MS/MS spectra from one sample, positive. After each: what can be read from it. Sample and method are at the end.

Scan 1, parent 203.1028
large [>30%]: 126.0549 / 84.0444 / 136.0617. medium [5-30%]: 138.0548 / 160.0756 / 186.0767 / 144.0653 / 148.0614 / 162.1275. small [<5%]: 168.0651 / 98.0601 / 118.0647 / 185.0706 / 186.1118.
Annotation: Assigned ions: 186.0767 C8H12NO4+, 138.0548 C7H8NO2+, 126.0549 C6H8NO2+, 84.0444 C4H6NO+. Ion formula C8H15N2O4+; adduct and structure open. (p = 0.99). Eluted at 0.7 min.

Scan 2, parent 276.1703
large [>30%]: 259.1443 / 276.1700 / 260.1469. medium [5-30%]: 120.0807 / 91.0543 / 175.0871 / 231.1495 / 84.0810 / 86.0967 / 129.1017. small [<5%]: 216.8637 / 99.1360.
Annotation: Main product ions: 259.1443 C15H19N2O2+, 120.0807 C8H10N+, 91.0543 C7H7+. Ion formula C15H22N3O2+; adduct and structure open. Class: Carboxylic acids and derivatives. (p = 1.00). Eluted at 4.4 min.
Chance of each structure for C15H21N3O2 [M+H]+: 3-(4-aminobutyl)-6-benzylpiperazine-2,5-dione, NCCCCC1NC(=O)C(Cc2ccccc2)NC1=O 0.41 | something else 0.59

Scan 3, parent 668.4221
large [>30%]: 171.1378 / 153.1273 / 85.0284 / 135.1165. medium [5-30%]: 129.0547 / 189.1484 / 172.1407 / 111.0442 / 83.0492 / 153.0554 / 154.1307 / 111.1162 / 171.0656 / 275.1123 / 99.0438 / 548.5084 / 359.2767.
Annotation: Main product ions: 171.1378 C10H19O2+, 153.1273 C10H17O+. Ion C32H62NO13+, likely [M+NH4]+ of C32H58O13; structure open. (p = 0.98). Eluted at 1.3 min.
Chance of each structure for C32H58O13 [M+NH4]+: Rha-Rha-C10-C10, CCCCCCCC(CC(=O)O)OC(=O)CC(CCCCCCC)OC1OC(C)C(O)C(O)C1OC1OC(C)C(O)C(O)C1O 0.44 | CCCCCCCC(CC(=O)O)OC(=O)CC(CCCCCCC)OC1OC(C)C(O)C(OC2OC(C)C(O)C(O)C2O)C1O 0.15 | something else 0.41

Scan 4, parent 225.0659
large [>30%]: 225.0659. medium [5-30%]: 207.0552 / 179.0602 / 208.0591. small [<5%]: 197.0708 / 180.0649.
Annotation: Fragments: 207.0552 C13H7N2O+, 197.0708 C12H9N2O+, 179.0602 C12H7N2+. [M+H]+ of C13H8N2O2: phenazine-1-carboxylic acid, O=C(O)c1cccc2nc3ccccc3nc12. Class: Diazanaphthalenes. (p = 0.95). Eluted at 0.5 min.
Chance of each structure for C13H8N2O2 [M+H]+: phenazine-1-carboxylic acid, O=C(O)c1cccc2nc3ccccc3nc12 0.95 | something else 0.05

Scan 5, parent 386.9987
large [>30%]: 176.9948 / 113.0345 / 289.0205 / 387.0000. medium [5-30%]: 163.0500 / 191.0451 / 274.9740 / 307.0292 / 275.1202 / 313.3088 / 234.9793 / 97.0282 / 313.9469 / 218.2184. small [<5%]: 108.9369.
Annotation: Fragments: 176.9948 C5H6O5P+, 113.0345 C4H5N2O2+. Ion C9H13N2O11P2+, likely [M+H]+ of C9H12N2O11P2; structure open. (p = 0.95). Eluted at 5.5 min.

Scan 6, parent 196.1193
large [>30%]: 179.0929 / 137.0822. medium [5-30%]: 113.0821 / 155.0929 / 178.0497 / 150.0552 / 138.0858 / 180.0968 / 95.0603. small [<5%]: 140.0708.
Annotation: Fragments: 179.0929 C8H11N4O+, 137.0822 C6H9N4+. Ion C8H14N5O+, likely [M+H]+ of C8H13N5O; structure open. (p = 0.76). Eluted at 0.2 min.

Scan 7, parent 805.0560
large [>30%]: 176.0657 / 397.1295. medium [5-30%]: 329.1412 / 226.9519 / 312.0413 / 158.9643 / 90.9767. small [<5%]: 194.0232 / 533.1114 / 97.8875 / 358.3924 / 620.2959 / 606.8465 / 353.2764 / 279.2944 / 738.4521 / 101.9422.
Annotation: No annotation. Eluted at 4.6 min.

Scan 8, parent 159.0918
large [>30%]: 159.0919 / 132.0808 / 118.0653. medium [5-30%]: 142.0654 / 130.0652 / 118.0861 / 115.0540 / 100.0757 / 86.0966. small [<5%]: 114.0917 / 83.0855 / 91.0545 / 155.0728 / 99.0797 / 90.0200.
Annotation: Fragments: 142.0654 C10H8N+, 132.0808 C9H10N+, 130.0652 C9H8N+, 118.0653 C8H8N+. Ion formula C10H11N2+; adduct and structure open. (p = 1.00). Eluted at 4.2 min.

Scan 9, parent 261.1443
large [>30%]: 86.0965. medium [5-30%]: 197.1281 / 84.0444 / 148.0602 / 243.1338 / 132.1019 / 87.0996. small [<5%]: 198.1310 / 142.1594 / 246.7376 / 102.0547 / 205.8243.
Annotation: Fragments: 197.1281 C10H17N2O2+, 148.0602 C5H10NO4+, 86.0965 C5H12N+, 84.0444 C4H6NO+. Ion C11H21N2O5+, likely [M+H]+ of C11H20N2O5; structure open. (p = 0.96). Eluted at 5.2 min.
Chance of each structure for C11H20N2O5 [M+H]+: Glu-Leu, CC(C)CC(NC(=O)C(N)CCC(=O)O)C(=O)O 0.19 | glutamylisoleucine, CCC(C)C(NC(=O)C(N)CCC(=O)O)C(=O)O 0.10 | something else 0.71

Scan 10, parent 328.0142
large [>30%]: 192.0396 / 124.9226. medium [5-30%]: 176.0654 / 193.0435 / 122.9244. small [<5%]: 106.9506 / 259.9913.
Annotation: Unassigned. Eluted at 4.6 min.

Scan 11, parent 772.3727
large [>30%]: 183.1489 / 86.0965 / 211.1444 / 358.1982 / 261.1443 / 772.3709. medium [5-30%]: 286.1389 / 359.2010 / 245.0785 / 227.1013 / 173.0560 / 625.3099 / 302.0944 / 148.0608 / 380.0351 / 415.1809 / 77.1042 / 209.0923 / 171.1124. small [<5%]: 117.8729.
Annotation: Main product ions: 211.1444 C11H19N2O2+, 183.1489 C10H19N2O+, 86.0965 C5H12N+. Ion C33H54N7O14+, likely [M+H]+ of C33H53N7O14; structure open. Class: Polypeptides. (p = 0.92). Eluted at 5.4 min.

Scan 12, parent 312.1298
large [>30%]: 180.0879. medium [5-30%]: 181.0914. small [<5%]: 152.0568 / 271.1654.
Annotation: Ion C12H18N5O5+, likely [M+H]+ of C12H17N5O5; structure open. Class: Purine nucleosides. (p = 0.96). Eluted at 2.7 min.
Chance of each structure for C12H17N5O5 [M+H]+: N2,N2-Dimethylguanosine, CN(C)c1nc2c(ncn2C2OC(CO)C(O)C2O)c(=O)[nH]1 0.30 | CCn1c(N)c2ncn(C3OC(CO)C(O)C3O)c2nc1=O 0.04 | something else 0.66

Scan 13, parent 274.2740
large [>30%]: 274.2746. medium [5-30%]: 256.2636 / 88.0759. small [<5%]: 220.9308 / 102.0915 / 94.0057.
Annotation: Peaks explained: 256.2636 C16H34NO+, 88.0759 C4H10NO+. Ion C16H36NO2+, likely [M+H]+ of C16H35NO2; structure open. (p = 0.96). Eluted at 3.5 min.
Chance of each structure: Lauryldiethanolamine, CCCCCCCCCCCCN(CCO)CCO as [M+H]+ 0.48 | Palmitic acid, CCCCCCCCCCCCCCCC(=O)O as [M+NH4]+ 0.08 | something else 0.44

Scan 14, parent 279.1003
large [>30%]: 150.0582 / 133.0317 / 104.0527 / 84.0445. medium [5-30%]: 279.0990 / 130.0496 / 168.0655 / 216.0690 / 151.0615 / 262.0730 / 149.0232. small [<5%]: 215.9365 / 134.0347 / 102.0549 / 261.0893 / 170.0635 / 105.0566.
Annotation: Fragment formulas: 150.0582 C5H12NO2S+, 133.0317 C5H9O2S+, 104.0527 C4H10NS+, 84.0445 C4H6NO+. Level 2: gamma-Glutamylmethionine | C10H18N2O5S | [M+H]+ | CSCCC(N=C(O)CCC(N)C(=O)O)C(=O)O. Eluted at 5.5 min.

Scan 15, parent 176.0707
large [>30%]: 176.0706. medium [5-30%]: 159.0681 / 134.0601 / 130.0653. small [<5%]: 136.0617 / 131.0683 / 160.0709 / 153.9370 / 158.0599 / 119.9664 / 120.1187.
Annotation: Assigned ions: 134.0601 C8H8NO+, 130.0653 C9H8N+. Ion C10H10NO2+, likely [M+H]+ of C10H9NO2; structure open. Class: Quinolines and derivatives. (p = 0.94). Eluted at 2.0 min.
Chance of each structure for C10H9NO2 [M+H]+: 1-hydroxy-2-methylquinolin-4-one, Cc1cc(=O)c2ccccc2n1O 0.46 | something else 0.54

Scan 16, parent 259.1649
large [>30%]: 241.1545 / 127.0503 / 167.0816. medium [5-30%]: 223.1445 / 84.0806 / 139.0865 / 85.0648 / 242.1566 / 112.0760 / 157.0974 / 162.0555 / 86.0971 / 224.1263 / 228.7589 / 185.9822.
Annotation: Ion formula C12H23N2O4+; adduct and structure open. (p = 0.97). Eluted at 1.0 min.

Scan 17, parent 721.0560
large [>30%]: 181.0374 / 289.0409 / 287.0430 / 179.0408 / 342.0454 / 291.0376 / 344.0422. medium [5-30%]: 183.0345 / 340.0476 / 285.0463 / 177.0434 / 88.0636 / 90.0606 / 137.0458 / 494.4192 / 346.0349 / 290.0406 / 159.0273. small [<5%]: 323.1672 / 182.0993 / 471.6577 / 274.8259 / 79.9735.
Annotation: No annotation. Eluted at 2.2 min.

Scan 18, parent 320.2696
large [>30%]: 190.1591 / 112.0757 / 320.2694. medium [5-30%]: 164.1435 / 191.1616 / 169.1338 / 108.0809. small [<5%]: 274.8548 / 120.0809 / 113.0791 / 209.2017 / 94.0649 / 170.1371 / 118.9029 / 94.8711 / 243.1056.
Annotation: Fragment formulas: 190.1591 C13H20N+, 169.1338 C9H17N2O+, 164.1435 C11H18N+, 120.0809 C8H10N+, 112.0757 C6H10NO+, 108.0809 C7H10N+. C19H34N3O+ fits the precursor and fragments; [M+H]+ of C19H33N3O. Structure not assigned. Eluted at 4.1 min.

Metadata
Species: Homo sapiens
Mass spectrometer: Q Exactive
Preparation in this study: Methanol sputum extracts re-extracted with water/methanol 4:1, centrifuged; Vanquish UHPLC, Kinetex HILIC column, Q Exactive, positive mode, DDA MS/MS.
Study design: Sputum methanol extracts from cystic fibrosis patients treated with tobramycin were analysed by HILIC LC-MS/MS to detect tobramycin and its metabolites. Some patients had Aspergillus reads in oxygen experiments and others did not. Each patient has five replicate injections.
Extract: methanol, then water/methanol 4:1
Clinical group: cystic fibrosis
Treatment: tobramycin
Method: HILIC positive DDA Q Exactive
Material: sputum
Data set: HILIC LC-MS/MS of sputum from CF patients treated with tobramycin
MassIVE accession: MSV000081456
